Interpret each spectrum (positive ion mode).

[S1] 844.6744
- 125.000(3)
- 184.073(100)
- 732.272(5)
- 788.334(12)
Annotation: Fragments are those of a phosphatidylcholine. Mass fits PC 40:1, C48H94NO8P, as [M+H]+. Elutes at 3758 s.
Peak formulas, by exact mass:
- m/z 184.073 C5H15NO4P+

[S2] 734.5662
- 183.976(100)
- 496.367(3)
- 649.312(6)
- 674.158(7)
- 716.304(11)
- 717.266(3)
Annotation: The ion is C40H81NO8P+. Likely class: Glycerophospholipids. Elutes at 5242 s.

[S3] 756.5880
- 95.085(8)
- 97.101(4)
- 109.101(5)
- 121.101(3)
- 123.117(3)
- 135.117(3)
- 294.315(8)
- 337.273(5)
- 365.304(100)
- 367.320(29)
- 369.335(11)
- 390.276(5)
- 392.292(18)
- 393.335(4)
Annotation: C43H83NO7P+; most likely C43H82NO7P as [M+H]+. No structure assigned. Likely class: Glycerophospholipids. Elutes at 3664 s.
Peak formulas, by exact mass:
- m/z 95.085 C7H11+
- m/z 97.101 C7H13+
- m/z 109.101 C8H13+
- m/z 294.315 C20H40N+
- m/z 337.273 C21H37O3+
- m/z 365.304 C23H41O3+
- m/z 367.320 C23H43O3+
- m/z 369.335 C23H45O3+
- m/z 390.276 C20H41NO4P+
- m/z 392.292 C20H43NO4P+

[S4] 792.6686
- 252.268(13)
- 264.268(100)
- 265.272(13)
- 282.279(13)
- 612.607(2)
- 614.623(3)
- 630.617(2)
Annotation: C48H90NO7+; most likely C48H91NO8 as [M+H-H2O]+. No structure assigned. Likely class: Sphingolipids. Elutes at 3665 s.
Peak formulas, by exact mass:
- m/z 252.268 C17H34N+
- m/z 264.268 C18H34N+
- m/z 282.279 C18H36NO+

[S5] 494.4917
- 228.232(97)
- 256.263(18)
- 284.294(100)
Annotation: The ion is C32H64NO2+. Elutes at 3739 s.
Peak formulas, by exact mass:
- m/z 228.232 C14H30NO+
- m/z 256.263 C16H34NO+
- m/z 284.294 C18H38NO+
Ranked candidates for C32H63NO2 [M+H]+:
- 0.07 CCCCCCCCCCCCCCCCCC(=O)NC(=O)CCCCCCCCCCCCC (in silico)
- 0.06 CCCCCCCCCCCCCC=CC(O)C(C)NC(=O)CCCCCCCCCCCCC (in silico)
- 0.87 something else

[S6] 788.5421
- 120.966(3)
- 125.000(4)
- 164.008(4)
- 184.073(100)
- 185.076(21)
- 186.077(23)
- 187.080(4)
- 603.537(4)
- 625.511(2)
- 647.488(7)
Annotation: [M+H]+ of PS 36:2, C42H78NO10P. Elutes at 3162 s.
Peak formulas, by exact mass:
- m/z 184.073 C5H15NO4P+
- m/z 647.488 C39H67O7+

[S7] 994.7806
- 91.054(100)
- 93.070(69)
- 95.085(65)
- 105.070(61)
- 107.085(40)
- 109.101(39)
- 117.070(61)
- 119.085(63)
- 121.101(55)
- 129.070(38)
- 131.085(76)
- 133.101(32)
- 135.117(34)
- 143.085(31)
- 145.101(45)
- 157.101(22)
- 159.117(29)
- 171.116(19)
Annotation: Best ion formula, uncertain: C65H104NO6+. Elutes at 4158 s.
Peak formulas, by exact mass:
- m/z 91.054 C7H7+
- m/z 93.070 C7H9+
- m/z 95.085 C7H11+
- m/z 105.070 C8H9+
- m/z 107.085 C8H11+
- m/z 109.101 C8H13+
- m/z 117.070 C9H9+
- m/z 119.085 C9H11+
- m/z 121.101 C9H13+
- m/z 129.070 C10H9+
- m/z 131.085 C10H11+
- m/z 133.101 C10H13+
- m/z 135.117 C10H15+
- m/z 143.085 C11H11+
- m/z 145.101 C11H13+
- m/z 157.101 C12H13+
- m/z 159.117 C12H15+
- m/z 171.116 C13H15+

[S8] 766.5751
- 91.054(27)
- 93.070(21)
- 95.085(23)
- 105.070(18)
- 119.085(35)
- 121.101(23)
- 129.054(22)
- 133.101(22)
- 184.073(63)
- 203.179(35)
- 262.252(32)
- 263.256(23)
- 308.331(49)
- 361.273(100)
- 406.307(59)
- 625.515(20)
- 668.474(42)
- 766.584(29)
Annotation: Lipid: PC O-36:5 (C44H80NO7P, [M+H]+). Sum composition; the individual chains are not resolved. Elutes at 3568 s.
Peak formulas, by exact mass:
- m/z 91.054 C7H7+
- m/z 93.070 C7H9+
- m/z 95.085 C7H11+
- m/z 105.070 C8H9+
- m/z 119.085 C9H11+
- m/z 121.101 C9H13+
- m/z 129.054 C6H9O3+
- m/z 133.101 C10H13+
- m/z 184.073 C5H15NO4P+
- m/z 203.179 C15H23+
- m/z 262.252 C18H32N+
- m/z 308.331 C21H42N+
- m/z 361.273 C23H37O3+
- m/z 406.307 C21H45NO4P+
- m/z 668.474 C38H69O7P+•

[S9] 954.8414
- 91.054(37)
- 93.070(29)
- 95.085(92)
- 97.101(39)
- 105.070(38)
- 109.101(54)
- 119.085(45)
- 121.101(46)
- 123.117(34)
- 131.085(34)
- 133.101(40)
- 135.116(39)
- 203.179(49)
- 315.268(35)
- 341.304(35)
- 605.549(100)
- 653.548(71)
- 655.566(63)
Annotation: The ion is C61H112NO6+. Likely class: Glycerolipids. Elutes at 4324 s.
Peak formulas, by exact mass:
- m/z 91.054 C7H7+
- m/z 93.070 C7H9+
- m/z 95.085 C7H11+
- m/z 97.101 C7H13+
- m/z 105.070 C8H9+
- m/z 109.101 C8H13+
- m/z 119.085 C9H11+
- m/z 121.101 C9H13+
- m/z 123.117 C9H15+
- m/z 131.085 C10H11+
- m/z 133.101 C10H13+
- m/z 135.116 C10H15+
- m/z 203.179 C15H23+
- m/z 315.268 C22H35O+
- m/z 341.304 C21H41O3+
- m/z 605.549 C39H73O4+
- m/z 653.548 C43H73O4+
- m/z 655.566 C43H75O4+

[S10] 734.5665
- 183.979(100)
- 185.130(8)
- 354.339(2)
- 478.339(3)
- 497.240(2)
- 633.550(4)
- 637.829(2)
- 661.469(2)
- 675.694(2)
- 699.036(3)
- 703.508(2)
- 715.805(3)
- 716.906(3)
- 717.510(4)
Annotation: The ion is C40H81NO8P+. Likely class: Glycerophospholipids. Elutes at 4237 s.

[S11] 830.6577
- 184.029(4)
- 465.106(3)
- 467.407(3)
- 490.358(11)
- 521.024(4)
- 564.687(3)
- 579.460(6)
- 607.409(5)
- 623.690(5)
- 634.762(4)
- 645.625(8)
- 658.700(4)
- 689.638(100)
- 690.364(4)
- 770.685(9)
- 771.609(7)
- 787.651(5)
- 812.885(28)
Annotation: Lipid: PE 42:1 (C47H92NO8P, [M+H]+). Elutes at 3929 s.

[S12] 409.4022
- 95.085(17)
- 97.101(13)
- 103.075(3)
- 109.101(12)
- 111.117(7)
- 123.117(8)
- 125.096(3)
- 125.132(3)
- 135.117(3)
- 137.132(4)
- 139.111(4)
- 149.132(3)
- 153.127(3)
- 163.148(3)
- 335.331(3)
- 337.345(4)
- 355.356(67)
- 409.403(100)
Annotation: Formula only (level 4): C27H52O2, [M+H]+. Elutes at 3378 s.
Peak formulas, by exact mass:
- m/z 95.085 C7H11+
- m/z 97.101 C7H13+
- m/z 103.075 C5H11O2+
- m/z 109.101 C8H13+
- m/z 111.117 C8H15+
- m/z 123.117 C9H15+
- m/z 125.096 C8H13O+
- m/z 135.117 C10H15+
- m/z 137.132 C10H17+
- m/z 139.111 C9H15O+
- m/z 149.132 C11H17+
- m/z 153.127 C10H17O+
- m/z 163.148 C12H19+
- m/z 337.345 C23H45O+ (loss of C4H8O)
- m/z 355.356 C23H47O2+ (loss of C4H6)
- m/z 409.403 C27H53O2+ (precursor)

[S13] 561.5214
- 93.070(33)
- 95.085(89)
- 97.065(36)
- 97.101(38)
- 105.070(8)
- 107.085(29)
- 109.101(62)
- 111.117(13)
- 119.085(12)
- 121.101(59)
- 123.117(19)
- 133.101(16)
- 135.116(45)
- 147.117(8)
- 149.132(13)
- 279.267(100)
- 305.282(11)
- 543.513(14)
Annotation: Best ion formula, uncertain: C37H69O3+. Elutes at 3458 s.
Peak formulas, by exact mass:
- m/z 93.070 C7H9+
- m/z 95.085 C7H11+
- m/z 97.065 C6H9O+
- m/z 97.101 C7H13+
- m/z 105.070 C8H9+
- m/z 107.085 C8H11+
- m/z 109.101 C8H13+
- m/z 111.117 C8H15+
- m/z 119.085 C9H11+
- m/z 121.101 C9H13+
- m/z 123.117 C9H15+
- m/z 133.101 C10H13+
- m/z 135.116 C10H15+
- m/z 147.117 C11H15+
- m/z 149.132 C11H17+
- m/z 279.267 C19H35O+
- m/z 305.282 C21H37O+
- m/z 543.513 C37H67O2+ (loss of H2O)

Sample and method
Species: Mus musculus
Mass spectrometer: LTQ Orbitrap Velos
Material: brain cortex
Method: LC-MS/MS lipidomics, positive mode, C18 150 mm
Extract: MPLEx chloroform/methanol, lipid phase
Treatment: wild-type West Nile virus
Strain: C57BL/6J
Time: 1 days
Study: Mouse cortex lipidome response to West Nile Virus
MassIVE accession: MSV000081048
